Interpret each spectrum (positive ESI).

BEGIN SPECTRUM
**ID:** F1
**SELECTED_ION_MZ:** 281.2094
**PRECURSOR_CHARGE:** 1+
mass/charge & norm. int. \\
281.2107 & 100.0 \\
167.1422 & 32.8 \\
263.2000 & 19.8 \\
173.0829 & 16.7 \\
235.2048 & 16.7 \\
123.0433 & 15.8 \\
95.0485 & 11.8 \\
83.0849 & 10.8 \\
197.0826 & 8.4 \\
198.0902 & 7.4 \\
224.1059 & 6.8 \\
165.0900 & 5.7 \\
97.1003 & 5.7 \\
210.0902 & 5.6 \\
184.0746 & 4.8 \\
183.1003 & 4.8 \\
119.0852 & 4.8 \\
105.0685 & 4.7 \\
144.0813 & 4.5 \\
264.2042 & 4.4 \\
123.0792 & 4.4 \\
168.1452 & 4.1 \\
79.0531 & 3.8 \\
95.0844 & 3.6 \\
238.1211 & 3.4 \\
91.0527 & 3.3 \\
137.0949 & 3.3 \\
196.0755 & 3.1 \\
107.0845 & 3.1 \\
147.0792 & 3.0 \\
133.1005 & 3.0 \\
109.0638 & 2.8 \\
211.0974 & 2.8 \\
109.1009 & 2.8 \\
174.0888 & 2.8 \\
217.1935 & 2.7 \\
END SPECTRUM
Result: Composition C17H29O3+; not identified further. Confidence 0.98. RT 10.5 min.
Candidates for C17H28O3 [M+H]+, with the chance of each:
  Plakortoxide A, CCCCC(C)CC1(CC)OC1C1(CC)C=CC(=O)O1 10%
  Scopranone A, CC=C(CC)C1=C(CC(CC)CC)C(=O)C(O)(CC)O1 4%
  other 86%
Peaks:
  79.0531: C6H7+
  83.0849: C6H11+
  95.0485: C6H7O+
  95.0844: C7H11+
  97.1003: C7H13+
  105.0685: C8H9+
  107.0845: C8H11+
  109.0638: C7H9O+
  109.1009: C8H13+
  119.0852: C9H11+
  123.0433: C7H7O2+
  123.0792: C8H11O+
  133.1005: C10H13+
  137.0949: C9H13O+
  147.0792: C10H11O+
  165.0900: C10H13O2+
  167.1422: C11H19O+
  183.1003: C10H15O3+
  217.1935: C16H25+
  235.2048: C16H27O+
  263.2000: C17H27O2+
  281.2107: C17H29O3+ precursor

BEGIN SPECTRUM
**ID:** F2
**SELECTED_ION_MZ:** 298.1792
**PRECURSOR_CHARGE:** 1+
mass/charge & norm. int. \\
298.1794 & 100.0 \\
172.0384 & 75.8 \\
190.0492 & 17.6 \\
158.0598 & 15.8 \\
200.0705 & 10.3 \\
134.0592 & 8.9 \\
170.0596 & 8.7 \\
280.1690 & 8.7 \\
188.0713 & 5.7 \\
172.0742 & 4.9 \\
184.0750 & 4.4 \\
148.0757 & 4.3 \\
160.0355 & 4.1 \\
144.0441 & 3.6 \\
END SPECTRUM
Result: Ion formula probably C19H24NO2+. Confidence 0.73. RT 9.0 min.
Peaks:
  134.0592: C8H8NO+
  144.0441: C9H6NO+
  148.0757: C9H10NO+
  158.0598: C10H8NO+
  170.0596: C11H8NO+
  172.0384: C10H6NO2+
  172.0742: C11H10NO+
  184.0750: C12H10NO+
  280.1690: C19H22NO+
  298.1794: C19H24NO2+ precursor

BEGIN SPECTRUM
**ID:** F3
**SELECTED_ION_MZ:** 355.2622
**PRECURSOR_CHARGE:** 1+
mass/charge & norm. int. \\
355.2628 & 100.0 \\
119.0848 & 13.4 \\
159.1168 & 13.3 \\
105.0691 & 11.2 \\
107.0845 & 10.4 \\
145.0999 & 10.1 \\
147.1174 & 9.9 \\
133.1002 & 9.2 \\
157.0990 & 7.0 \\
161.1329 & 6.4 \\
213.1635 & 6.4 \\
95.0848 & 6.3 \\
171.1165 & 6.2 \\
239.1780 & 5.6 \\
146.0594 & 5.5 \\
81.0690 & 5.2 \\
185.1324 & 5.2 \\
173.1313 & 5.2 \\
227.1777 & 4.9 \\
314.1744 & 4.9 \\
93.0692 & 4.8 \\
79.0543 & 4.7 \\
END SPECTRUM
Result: Composition C24H35O2+; not identified further. Class: Steroids and steroid derivatives. Confidence 1.00. RT 9.0 min.
Candidates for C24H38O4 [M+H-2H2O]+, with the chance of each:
  Apocholic acid, CC(CCC(=O)O)C1CCC2=C3CCC4CC(O)CCC4(C)C3CC(O)C21C 11%
  7alpha,12alpha-Dihydroxy-5beta-chol-3-en-24-oic Acid, CC(CCC(=O)O)C1CCC2C3C(O)CC4C=CCCC4(C)C3CC(O)C12C 6%
  CC(CCC(=O)O)=C1CCC2C3C(O)CC4CC(O)CCC4(C)C3CCC12C 4%
  other 79%
Peaks:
  79.0543: C6H7+
  81.0690: C6H9+
  93.0692: C7H9+
  95.0848: C7H11+
  105.0691: C8H9+
  107.0845: C8H11+
  119.0848: C9H11+
  133.1002: C10H13+
  145.0999: C11H13+
  159.1168: C12H15+
  171.1165: C13H15+
  173.1313: C13H17+
  185.1324: C14H17+
  213.1635: C16H21+
  227.1777: C17H23+
  239.1780: C18H23+
  355.2628: C24H35O2+ precursor

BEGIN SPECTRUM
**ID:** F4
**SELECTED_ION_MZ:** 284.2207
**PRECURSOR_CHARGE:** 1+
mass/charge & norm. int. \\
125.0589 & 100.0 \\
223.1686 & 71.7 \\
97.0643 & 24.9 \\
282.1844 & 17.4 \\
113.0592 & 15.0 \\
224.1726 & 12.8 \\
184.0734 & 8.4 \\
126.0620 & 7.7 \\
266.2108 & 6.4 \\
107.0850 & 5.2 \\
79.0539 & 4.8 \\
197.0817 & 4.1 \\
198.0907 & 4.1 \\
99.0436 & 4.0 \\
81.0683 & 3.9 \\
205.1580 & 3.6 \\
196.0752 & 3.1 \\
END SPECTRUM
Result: Ion formula probably C16H30NO3+. Confidence 0.50. RT 9.7 min.
Peaks:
  79.0539: C6H7+
  97.0643: C6H9O+
  99.0436: C5H7O2+
  107.0850: C8H11+
  113.0592: C6H9O2+
  125.0589: C7H9O2+
  223.1686: C14H23O2+
  266.2108: C16H28NO2+

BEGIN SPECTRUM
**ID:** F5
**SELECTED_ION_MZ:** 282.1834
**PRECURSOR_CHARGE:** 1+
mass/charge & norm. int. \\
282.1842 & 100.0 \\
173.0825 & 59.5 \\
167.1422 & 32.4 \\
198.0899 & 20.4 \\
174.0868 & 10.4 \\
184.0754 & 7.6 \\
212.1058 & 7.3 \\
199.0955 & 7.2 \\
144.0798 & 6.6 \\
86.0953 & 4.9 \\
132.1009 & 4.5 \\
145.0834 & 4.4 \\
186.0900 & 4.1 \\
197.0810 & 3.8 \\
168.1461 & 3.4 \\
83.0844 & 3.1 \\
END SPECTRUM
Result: C19H24NO+; most likely C19H23NO as [M+H]+. No structure assigned. Class: Quinolines and derivatives. Confidence 0.82. RT 10.4 min.
Candidates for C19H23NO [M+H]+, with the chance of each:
  CCCC=CCC=CCc1[nH]c2ccccc2c(=O)c1C (in silico) 11%
  other 89%
Peaks:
  83.0844: C6H11+
  86.0953: C5H12N+
  144.0798: C10H10N+
  167.1422: C11H19O+
  173.0825: C11H11NO+•
  184.0754: C12H10NO+
  186.0900: C12H12NO+
  198.0899: C13H12NO+
  212.1058: C14H14NO+
  282.1842: C19H24NO+ precursor

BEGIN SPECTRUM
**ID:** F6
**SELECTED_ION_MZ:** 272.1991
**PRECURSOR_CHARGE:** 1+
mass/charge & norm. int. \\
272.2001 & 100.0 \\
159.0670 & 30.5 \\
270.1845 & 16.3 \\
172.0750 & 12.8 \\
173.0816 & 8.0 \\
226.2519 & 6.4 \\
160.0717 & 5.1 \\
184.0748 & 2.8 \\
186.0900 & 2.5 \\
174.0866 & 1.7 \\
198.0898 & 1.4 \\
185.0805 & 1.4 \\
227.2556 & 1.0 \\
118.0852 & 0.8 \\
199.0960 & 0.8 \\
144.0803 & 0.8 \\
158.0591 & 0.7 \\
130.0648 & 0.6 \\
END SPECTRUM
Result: Composition C18H26NO+; not identified further. Class: Quinolines and derivatives. May be an in-source fragment. Confidence 1.00. RT 10.6 min.
Peaks:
  159.0670: C10H9NO+•
  172.0750: C11H10NO+
  173.0816: C11H11NO+•
  186.0900: C12H12NO+
  272.2001: C18H26NO+ precursor

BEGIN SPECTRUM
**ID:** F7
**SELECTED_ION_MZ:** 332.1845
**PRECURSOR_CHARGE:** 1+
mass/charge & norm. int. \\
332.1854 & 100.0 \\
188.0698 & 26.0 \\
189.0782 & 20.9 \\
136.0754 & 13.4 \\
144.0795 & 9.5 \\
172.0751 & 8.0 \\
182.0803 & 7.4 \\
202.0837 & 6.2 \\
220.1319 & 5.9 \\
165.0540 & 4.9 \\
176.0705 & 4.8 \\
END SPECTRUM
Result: Composition C19H26NO4+; not identified further. Confidence 0.99. RT 9.0 min.
Peaks:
  136.0754: C8H10NO+
  144.0795: C10H10N+
  165.0540: C9H9O3+
  172.0751: C11H10NO+
  176.0705: C10H10NO2+
  182.0803: C9H12NO3+
  188.0698: C11H10NO2+
  189.0782: C11H11NO2+•
  220.1319: C13H18NO2+
  332.1854: C19H26NO4+ precursor

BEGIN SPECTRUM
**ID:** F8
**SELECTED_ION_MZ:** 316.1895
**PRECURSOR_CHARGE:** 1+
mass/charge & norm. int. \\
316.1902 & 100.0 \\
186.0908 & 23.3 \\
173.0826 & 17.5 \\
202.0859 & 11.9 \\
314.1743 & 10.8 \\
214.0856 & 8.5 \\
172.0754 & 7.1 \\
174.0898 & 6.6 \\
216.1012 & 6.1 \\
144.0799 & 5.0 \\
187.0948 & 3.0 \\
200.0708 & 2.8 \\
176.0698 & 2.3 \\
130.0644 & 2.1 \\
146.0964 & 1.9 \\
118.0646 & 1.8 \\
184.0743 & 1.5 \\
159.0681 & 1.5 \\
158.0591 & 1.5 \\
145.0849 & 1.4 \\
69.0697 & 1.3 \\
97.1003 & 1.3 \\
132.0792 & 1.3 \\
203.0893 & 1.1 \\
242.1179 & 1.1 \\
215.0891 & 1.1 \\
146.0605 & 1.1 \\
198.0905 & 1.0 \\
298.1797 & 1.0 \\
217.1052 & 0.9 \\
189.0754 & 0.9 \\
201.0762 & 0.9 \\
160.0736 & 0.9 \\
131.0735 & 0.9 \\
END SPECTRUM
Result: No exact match. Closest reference: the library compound, CCCCCCCCCc1c(C)c(O)c2ccccc2[n+]1[O-] ([M+H]+ 302.2115), shifted by +13.9793 (+O -H2). (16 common, 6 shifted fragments) That gives C19H25NO3 ([M+H]+). Most simply CH2 oxidized to a carbonyl, position undetermined. The link is tentative. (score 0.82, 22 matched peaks). RT 9.2 min.
Peaks:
  118.0646: C8H8N+
  130.0644: C9H8N+
  144.0799: C10H10N+
  158.0591: C10H8NO+
  172.0754: C11H10NO+
  173.0826: C11H11NO+•
  174.0898: C11H12NO+
  176.0698: C10H10NO2+
  184.0743: C12H10NO+
  186.0908: C12H12NO+
  198.0905: C13H12NO+
  202.0859: C12H12NO2+
  214.0856: C13H12NO2+
  298.1797: C19H24NO2+
  316.1902: C19H26NO3+ precursor

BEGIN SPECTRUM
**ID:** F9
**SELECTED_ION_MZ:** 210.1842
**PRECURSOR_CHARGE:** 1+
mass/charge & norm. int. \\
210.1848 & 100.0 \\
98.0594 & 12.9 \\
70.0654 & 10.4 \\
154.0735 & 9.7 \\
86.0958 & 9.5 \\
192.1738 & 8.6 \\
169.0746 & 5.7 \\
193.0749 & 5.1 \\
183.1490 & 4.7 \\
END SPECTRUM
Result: Composition C13H24NO+; not identified further. Confidence 0.95. RT 9.2 min.
Peaks:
  70.0654: C4H8N+
  86.0958: C5H12N+
  98.0594: C5H8NO+
  192.1738: C13H22N+
  210.1848: C13H24NO+ precursor

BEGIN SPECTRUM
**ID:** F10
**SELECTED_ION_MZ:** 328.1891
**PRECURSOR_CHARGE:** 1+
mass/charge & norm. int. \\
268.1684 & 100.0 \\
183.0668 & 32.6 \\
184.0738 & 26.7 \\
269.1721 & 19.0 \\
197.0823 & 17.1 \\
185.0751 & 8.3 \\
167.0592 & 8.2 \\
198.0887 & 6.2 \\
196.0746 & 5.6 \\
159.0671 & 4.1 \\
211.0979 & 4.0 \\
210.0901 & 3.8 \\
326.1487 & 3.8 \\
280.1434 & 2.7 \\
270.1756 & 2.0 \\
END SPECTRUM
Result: Composition C20H26NO3+; not identified further. Class: Quinolines and derivatives. Confidence 0.99. RT 10.3 min.
Peaks:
  183.0668: C12H9NO+•
  184.0738: C12H10NO+
  196.0746: C13H10NO+
  197.0823: C13H11NO+•
  268.1684: C18H22NO+

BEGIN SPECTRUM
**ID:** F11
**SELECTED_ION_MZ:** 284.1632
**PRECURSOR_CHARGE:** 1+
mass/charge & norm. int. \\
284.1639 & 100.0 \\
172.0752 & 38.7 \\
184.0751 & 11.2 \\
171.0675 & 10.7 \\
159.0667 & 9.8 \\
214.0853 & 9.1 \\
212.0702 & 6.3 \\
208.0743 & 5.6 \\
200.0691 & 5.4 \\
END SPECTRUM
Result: C18H22NO2+; most likely C18H21NO2 as [M+H]+. No structure assigned. Class: Quinolines and derivatives. Confidence 0.96. RT 9.3 min.
Peaks:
  159.0667: C10H9NO+•
  171.0675: C11H9NO+•
  172.0752: C11H10NO+
  184.0751: C12H10NO+
  200.0691: C12H10NO2+
  212.0702: C13H10NO2+
  214.0853: C13H12NO2+
  284.1639: C18H22NO2+ precursor

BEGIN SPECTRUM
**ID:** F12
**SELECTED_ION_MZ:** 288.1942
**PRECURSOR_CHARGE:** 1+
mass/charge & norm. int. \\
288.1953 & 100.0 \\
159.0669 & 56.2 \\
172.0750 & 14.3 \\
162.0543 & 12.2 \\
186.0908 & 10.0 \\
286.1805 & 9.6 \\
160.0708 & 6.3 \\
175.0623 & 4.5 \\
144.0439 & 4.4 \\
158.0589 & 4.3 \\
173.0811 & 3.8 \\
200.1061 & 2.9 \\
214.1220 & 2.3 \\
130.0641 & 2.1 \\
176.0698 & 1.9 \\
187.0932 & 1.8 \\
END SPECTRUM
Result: Composition C18H26NO2+; not identified further. Class: Quinolines and derivatives. Confidence 1.00. RT 10.6 min.
Peaks:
  144.0439: C9H6NO+
  158.0589: C10H8NO+
  159.0669: C10H9NO+•
  162.0543: C9H8NO2+
  172.0750: C11H10NO+
  186.0908: C12H12NO+
  200.1061: C13H14NO+
  214.1220: C14H16NO+
  288.1953: C18H26NO2+ precursor

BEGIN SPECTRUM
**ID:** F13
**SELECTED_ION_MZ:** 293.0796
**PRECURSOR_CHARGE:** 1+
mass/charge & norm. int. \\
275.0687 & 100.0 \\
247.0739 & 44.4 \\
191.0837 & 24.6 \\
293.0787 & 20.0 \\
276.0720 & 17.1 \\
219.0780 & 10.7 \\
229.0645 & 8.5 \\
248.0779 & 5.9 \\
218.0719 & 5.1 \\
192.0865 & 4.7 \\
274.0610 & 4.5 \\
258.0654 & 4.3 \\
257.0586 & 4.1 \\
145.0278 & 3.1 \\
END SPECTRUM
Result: C18H13O4+; most likely C18H12O4 as [M+H]+. No structure assigned. Confidence 0.99. RT 9.4 min.
Candidates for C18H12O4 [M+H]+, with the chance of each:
  Polyporic acid, O=C1C(O)=C(c2ccccc2)C(=O)C(O)=C1c1ccccc1 24%
  triphenylene-1,2,3,4-tetrol, Oc1c(O)c(O)c2c3ccccc3c3ccccc3c2c1O 6%
  O=C1OC(O)c2cccc3ccc(-c4ccc(O)cc4)c1c23 4%
  other 66%
Peaks:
  191.0837: C15H11+
  229.0645: C17H9O+
  247.0739: C17H11O2+
  275.0687: C18H11O3+
  293.0787: C18H13O4+ precursor

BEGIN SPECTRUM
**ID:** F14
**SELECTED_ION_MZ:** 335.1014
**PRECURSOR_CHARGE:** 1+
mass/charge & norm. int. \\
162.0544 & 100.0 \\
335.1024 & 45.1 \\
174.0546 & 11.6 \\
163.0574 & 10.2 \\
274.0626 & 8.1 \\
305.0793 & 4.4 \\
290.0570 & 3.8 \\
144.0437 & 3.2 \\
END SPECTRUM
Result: C19H15N2O4+; most likely C19H14N2O4 as [M+H]+. No structure assigned. Confidence 0.98. RT 9.2 min.
Candidates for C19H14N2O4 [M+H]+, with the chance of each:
  O=c1[nH]c2ccccc2c(O)c1Cc1c(O)c2ccccc2[nH]c1=O 37%
  other 63%
Peaks:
  162.0544: C9H8NO2+
  174.0546: C10H8NO2+
  335.1024: C19H15N2O4+ precursor

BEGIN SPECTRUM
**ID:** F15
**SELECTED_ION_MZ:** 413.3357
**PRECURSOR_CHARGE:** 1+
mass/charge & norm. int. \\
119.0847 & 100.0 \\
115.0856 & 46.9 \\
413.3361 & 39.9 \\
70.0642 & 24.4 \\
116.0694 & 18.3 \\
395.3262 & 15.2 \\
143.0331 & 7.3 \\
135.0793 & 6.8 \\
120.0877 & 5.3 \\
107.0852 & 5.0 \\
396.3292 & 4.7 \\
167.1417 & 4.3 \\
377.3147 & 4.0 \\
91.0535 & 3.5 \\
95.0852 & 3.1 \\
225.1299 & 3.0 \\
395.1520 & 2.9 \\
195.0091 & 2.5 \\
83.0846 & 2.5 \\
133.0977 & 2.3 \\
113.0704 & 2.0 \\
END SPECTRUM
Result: C23H45N2O4+; most likely C23H44N2O4 as [M+H]+. No structure assigned. Class: Carboxylic acids and derivatives. Confidence 0.95. RT 10.6 min.
Peaks:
  70.0642: C4H8N+
  107.0852: C8H11+
  115.0856: C5H11N2O+
  116.0694: C5H10NO2+
  119.0847: C9H11+
  135.0793: C9H11O+
  143.0331: C6H7O4+
  167.1417: C11H19O+
  395.3262: C23H43N2O3+
  413.3361: C23H45N2O4+ precursor

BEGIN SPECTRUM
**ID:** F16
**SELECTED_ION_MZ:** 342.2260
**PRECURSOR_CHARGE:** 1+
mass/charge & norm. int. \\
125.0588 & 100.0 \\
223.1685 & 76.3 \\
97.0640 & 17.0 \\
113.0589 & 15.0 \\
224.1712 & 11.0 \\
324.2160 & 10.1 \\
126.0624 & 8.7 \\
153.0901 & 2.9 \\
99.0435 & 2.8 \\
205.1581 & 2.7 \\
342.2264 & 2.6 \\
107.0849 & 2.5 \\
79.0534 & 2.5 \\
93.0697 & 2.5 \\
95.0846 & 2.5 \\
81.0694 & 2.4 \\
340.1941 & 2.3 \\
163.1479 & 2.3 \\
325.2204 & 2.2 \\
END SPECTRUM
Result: Composition C18H32NO5+; not identified further. Confidence 0.95. RT 9.8 min.
Peaks:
  97.0640: C6H9O+
  113.0589: C6H9O2+
  125.0588: C7H9O2+
  223.1685: C14H23O2+
  324.2160: C18H30NO4+
  342.2264: C18H32NO5+ precursor

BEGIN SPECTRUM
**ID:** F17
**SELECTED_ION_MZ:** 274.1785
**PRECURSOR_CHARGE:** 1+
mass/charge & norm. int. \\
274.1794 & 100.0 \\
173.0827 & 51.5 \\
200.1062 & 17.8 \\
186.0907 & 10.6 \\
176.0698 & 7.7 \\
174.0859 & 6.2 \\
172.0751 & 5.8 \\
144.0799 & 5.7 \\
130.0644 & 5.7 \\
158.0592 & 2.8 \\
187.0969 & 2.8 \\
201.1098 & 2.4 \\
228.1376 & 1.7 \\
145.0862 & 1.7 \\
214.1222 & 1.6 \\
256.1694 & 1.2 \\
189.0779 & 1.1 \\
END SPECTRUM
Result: Level 3: related to the [M+H]+ ion of a known compound, CCCCCCCCCc1c(C)c(O)c2ccccc2[n+]1[O-], with -C2H4 (-28.0313 Da). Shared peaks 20, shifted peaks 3. Likely C17H23NO2, observed as [M+H]+. The scaffold is a hypothesis. RT 9.9 min.
Peaks:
  130.0644: C9H8N+
  144.0799: C10H10N+
  158.0592: C10H8NO+
  172.0751: C11H10NO+
  173.0827: C11H11NO+•
  176.0698: C10H10NO2+
  186.0907: C12H12NO+
  200.1062: C13H14NO+
  214.1222: C14H16NO+
  228.1376: C15H18NO+
  274.1794: C17H24NO2+ precursor

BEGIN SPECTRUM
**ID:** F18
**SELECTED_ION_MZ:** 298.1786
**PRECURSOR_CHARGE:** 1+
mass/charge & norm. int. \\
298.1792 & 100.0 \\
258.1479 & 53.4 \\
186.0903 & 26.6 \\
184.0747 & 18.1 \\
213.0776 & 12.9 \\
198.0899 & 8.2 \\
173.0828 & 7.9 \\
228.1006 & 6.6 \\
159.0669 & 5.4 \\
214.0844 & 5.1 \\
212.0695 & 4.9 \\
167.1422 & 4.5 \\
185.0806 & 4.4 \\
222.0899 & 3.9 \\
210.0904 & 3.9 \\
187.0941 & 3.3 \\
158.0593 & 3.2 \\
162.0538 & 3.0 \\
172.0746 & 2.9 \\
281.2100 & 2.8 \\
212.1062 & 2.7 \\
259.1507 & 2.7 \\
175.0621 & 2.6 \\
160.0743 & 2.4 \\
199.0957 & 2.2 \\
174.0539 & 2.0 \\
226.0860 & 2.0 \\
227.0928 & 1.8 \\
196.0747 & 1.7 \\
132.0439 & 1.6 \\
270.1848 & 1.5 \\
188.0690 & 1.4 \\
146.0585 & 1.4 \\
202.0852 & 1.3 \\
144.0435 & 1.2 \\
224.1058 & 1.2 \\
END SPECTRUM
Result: Best formula C19H23NO2 as [M+H]+; not identified further. RT 10.2 min.
Peaks:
  158.0593: C10H8NO+
  159.0669: C10H9NO+•
  160.0743: C10H10NO+
  162.0538: C9H8NO2+
  167.1422: C11H19O+
  172.0746: C11H10NO+
  173.0828: C11H11NO+•
  184.0747: C12H10NO+
  186.0903: C12H12NO+
  198.0899: C13H12NO+
  210.0904: C14H12NO+
  212.0695: C13H10NO2+
  212.1062: C14H14NO+
  213.0776: C13H11NO2+•
  214.0844: C13H12NO2+
  228.1006: C14H14NO2+
  258.1479: C16H20NO2+
  298.1792: C19H24NO2+ precursor

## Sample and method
Sample origin: Burkholderia
Acquired on: impact
Extract: ethyl acetate
Medium: LB
Time: 48 h
Strain: Burkholderia thailandensis E264
Title: Burkholderia trimethoprim LB
Repository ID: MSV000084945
